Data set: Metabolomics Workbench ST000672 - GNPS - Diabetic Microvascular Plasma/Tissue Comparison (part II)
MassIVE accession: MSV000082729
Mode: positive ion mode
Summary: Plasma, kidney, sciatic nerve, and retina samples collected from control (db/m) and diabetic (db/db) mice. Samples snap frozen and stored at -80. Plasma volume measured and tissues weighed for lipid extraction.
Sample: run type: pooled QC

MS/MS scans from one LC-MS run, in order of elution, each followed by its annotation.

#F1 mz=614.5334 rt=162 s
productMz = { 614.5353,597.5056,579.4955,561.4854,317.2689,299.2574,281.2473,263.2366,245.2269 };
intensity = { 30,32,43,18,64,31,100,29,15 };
label = ["C36H72NO6+ (precursor)","","","C36H65O4+ (loss of 2 H2O + NH3)","C18H37O4+","C18H35O3+","C18H33O2+","C18H31O+","C18H29+"]
Call: C36H72NO6+; most likely C36H68O6 as [M+NH4]+. No structure assigned. (p = 0.91)

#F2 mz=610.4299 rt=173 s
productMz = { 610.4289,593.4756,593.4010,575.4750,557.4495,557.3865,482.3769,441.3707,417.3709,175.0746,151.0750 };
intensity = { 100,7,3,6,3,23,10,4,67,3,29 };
label = ["C34H60NO8+ (precursor)","","","","","C34H53O6+ (loss of 2 H2O + NH3)","C32H50O3+•","","C28H49O2+","C11H11O2+","C9H11O2+"]
Call: C34H60NO8+; most likely C34H56O8 as [M+NH4]+. No structure assigned. (p = 0.99).
Candidates for C34H56O8 [M+NH4]+, with the chance of each: Cc1c(OC2OC(C(=O)O)C(O)C(O)C2O)cc2c(c1C)OC(C)(CCCC(C)CCCC(C)CCCC(C)C)CC2 (in silico) 0.19; something else 0.81

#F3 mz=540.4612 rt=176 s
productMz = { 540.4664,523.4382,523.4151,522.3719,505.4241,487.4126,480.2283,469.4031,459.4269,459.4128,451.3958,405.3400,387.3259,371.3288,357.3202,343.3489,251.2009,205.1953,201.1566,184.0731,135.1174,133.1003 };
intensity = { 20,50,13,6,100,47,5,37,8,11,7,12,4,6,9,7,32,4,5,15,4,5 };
label = ["C32H62NO5+ (precursor)","C32H59O5+ (loss of NH3)","","","C32H57O4+ (loss of H2O + NH3)","C32H55O3+ (loss of 2 H2O + NH3)","","C32H53O2+ (loss of H9NO3)","","","C32H51O+ (loss of H11NO4)","","","","","","C16H27O2+","C15H25+","","C9H12O4+•","C10H15+",""]
Call: Best ion formula, uncertain: C32H62NO5+. (p = 0.73)
